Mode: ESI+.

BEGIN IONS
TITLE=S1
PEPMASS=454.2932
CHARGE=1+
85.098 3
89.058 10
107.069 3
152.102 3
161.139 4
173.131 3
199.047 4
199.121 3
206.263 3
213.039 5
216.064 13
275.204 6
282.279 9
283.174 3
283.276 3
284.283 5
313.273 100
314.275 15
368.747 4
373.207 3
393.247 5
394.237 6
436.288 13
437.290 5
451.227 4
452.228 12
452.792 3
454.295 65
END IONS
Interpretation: LPE 16:0, C21H44NO7P, [M+H]+; lysophosphatidylethanolamine by its class-specific fragments. RT = 5.8 min.
Peak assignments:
- 282.279 C18H36NO+ (loss of C3H9O6P)
- 313.273 C19H37O3+ (loss of C2H8NO4P)
- 394.237 C18H37NO6P+ (loss of C3H8O)
- 454.295 C21H45NO7P+ (precursor)

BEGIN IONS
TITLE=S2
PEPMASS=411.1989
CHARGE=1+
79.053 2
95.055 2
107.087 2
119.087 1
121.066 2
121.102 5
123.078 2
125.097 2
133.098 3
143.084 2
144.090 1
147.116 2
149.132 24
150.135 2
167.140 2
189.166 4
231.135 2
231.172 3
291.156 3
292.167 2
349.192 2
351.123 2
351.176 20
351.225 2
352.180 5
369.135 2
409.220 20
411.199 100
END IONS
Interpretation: Likely formula C19H32O8 ([M+Na]+, ion C19H32NaO8+). Class: Carboxylic acids and derivatives. (p = 0.94). RT = 5.2 min.
Peak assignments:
- 121.102 C9H13+
- 123.078 C6H12NaO+
- 125.097 C8H13O+
- 147.116 C11H15+
- 149.132 C11H17+
- 167.140 C9H20NaO+
- 231.135 C13H20NaO2+ (loss of C6H12O6)
- 231.172 C14H24NaO+ (loss of C5H8O7)
- 291.156 C15H24NaO4+ (loss of C4H8O4)
- 351.176 C17H28NaO6+ (loss of C2H4O2)
- 411.199 C19H32NaO8+ (precursor)

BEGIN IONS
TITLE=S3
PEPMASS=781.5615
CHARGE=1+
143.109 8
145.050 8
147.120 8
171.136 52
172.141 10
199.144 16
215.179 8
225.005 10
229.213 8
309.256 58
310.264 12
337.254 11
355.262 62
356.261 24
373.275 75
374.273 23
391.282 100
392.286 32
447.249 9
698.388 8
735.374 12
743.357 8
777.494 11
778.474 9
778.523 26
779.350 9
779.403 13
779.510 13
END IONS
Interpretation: Composition C48H77O8+; not identified further. Class: Steroids and steroid derivatives. (p = 0.99). RT = 5.1 min.
Peak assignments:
- 215.179 C16H23+
- 309.256 C23H33+
- 310.264 C23H34+•
- 337.254 C24H33O+
- 355.262 C24H35O2+
- 373.275 C24H37O3+
- 391.282 C24H39O4+

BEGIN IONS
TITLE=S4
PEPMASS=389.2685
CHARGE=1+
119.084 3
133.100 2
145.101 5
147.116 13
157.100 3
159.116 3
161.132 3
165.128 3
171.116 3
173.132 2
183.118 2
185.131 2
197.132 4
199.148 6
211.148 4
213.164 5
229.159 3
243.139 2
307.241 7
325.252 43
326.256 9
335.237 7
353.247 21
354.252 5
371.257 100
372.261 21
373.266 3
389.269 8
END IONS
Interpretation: Composition C24H37O4+; not identified further. Class: Steroids and steroid derivatives. (p = 1.00). RT = 5.1 min.
Peak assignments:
- 145.101 C11H13+
- 147.116 C11H15+
- 199.148 C15H19+ (loss of C9H18O4)
- 211.148 C16H19+ (loss of C8H18O4)
- 213.164 C16H21+ (loss of C8H16O4)
- 307.241 C23H31+ (loss of CH6O4)
- 325.252 C23H33O+ (loss of CH2O2 + H2O)
- 335.237 C24H31O+ (loss of 3 H2O)
- 353.247 C24H33O2+ (loss of 2 H2O)
- 371.257 C24H35O3+ (loss of H2O)
- 389.269 C24H37O4+ (precursor)

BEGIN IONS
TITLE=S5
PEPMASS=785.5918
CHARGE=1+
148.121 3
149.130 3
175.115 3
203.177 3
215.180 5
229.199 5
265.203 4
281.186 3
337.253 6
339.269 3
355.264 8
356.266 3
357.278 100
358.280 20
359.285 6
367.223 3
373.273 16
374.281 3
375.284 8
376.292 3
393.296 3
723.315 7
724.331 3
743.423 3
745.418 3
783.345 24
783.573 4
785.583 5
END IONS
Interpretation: Composition C48H81O8+; not identified further. Class: Steroids and steroid derivatives. (p = 1.00). RT = 5.4 min.
Chance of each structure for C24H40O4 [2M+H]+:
- Deoxycholic acid, CC(CCC(=O)O)C1CCC2C3CCC4CC(O)CCC4(C)C3CC(O)C12C: 0.10
- ChenoDeoxyCholic acid, CC(CCC(=O)O)C1CCC2C3C(O)CC4CC(O)CCC4(C)C3CCC12C: 0.06
- Isodeoxycholic acid, CC(CCC(=O)O)C1CCC2C3C(O)CC4CCCCC4(C)C3CC(O)C12C: 0.06
- 1beta,3alpha-Dihydroxy-5beta-cholan-24-oic Acid, CC(CCC(=O)O)C1CCC2C3CCC4CC(O)CC(O)C4(C)C3CCC12C: 0.05
- Hyodeoxycholic acid, CC(CCC(=O)O)C1CCC2C3CC(O)C4CC(O)CCC4(C)C3CCC12C: 0.05
- not listed: 0.68
Peak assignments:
- 215.180 C16H23+
- 337.253 C24H33O+
- 355.264 C24H35O2+
- 357.278 C24H37O2+
- 373.273 C24H37O3+
- 785.583 C48H81O8+ (precursor)

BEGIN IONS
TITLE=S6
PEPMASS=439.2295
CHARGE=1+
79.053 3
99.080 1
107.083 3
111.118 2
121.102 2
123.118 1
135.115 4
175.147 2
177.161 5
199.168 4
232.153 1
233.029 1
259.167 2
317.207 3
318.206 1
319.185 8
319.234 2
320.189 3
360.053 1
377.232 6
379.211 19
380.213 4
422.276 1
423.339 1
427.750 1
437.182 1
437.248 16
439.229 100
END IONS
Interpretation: Likely formula C21H36O8 ([M+Na]+, ion C21H36NaO8+). Class: Carboxylic acids and derivatives. (p = 0.95). RT = 5.7 min.
Peak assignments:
- 99.080 C6H11O+
- 111.118 C8H15+
- 121.102 C9H13+
- 175.147 C13H19+
- 199.168 C12H23O2+
- 233.029 C8H9O8+
- 259.167 C15H24NaO2+ (loss of C6H12O6)
- 317.207 C18H30NaO3+ (loss of C3H6O5)
- 319.185 C17H28NaO4+ (loss of C4H8O4)
- 379.211 C21H31O6+ (loss of H5NaO2)
- 439.229 C21H36NaO8+ (precursor)

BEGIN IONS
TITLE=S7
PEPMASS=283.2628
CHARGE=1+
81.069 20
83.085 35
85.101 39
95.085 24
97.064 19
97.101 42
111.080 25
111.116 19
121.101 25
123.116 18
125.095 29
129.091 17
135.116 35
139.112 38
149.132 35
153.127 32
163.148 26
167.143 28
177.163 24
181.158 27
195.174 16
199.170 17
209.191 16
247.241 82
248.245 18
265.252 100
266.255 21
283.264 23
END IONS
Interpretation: Composition C18H35O2+; not identified further. (p = 1.00). RT = 6.5 min.
Peak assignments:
- 81.069 C6H9+
- 83.085 C6H11+
- 85.101 C6H13+ (loss of C12H22O2)
- 95.085 C7H11+ (loss of C11H24O2)
- 97.064 C6H9O+ (loss of C12H26O)
- 97.101 C7H13+ (loss of C11H22O2)
- 111.080 C7H11O+ (loss of C11H24O)
- 111.116 C8H15+ (loss of C10H20O2)
- 121.101 C9H13+ (loss of C9H22O2)
- 123.116 C9H15+ (loss of C9H20O2)
- 125.095 C8H13O+ (loss of C10H22O)
- 129.091 C7H13O2+ (loss of C11H22)
- 135.116 C10H15+ (loss of C8H20O2)
- 139.112 C9H15O+ (loss of C9H20O)
- 149.132 C11H17+ (loss of C7H18O2)
- 153.127 C10H17O+ (loss of C8H18O)
- 167.143 C11H19O+ (loss of C7H16O)
- 181.158 C12H21O+ (loss of C6H14O)
- 195.174 C13H23O+ (loss of C5H12O)
- 199.170 C12H23O2+ (loss of C6H12)
- 247.241 C18H31+ (loss of 2 H2O)
- 265.252 C18H33O+ (loss of H2O)
- 283.264 C18H35O2+ (precursor)

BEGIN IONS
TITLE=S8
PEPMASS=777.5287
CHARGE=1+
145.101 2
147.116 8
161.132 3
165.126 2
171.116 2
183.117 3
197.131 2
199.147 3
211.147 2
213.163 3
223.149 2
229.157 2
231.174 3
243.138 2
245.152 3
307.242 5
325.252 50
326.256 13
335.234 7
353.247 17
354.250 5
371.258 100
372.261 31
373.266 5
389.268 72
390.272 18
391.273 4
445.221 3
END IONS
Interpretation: Composition C48H73O8+; not identified further. Class: Steroids and steroid derivatives. (p = 1.00). RT = 5.1 min.
Peak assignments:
- 147.116 C11H15+
- 307.242 C23H31+
- 325.252 C23H33O+
- 353.247 C24H33O2+
- 371.258 C24H35O3+
- 389.268 C24H37O4+

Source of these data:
Source: Homo sapiens
MS platform: maXis impact HD
Run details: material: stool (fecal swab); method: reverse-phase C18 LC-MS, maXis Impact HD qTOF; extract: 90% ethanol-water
Project: American Gut Phase 1 - Metabolomics
Accession: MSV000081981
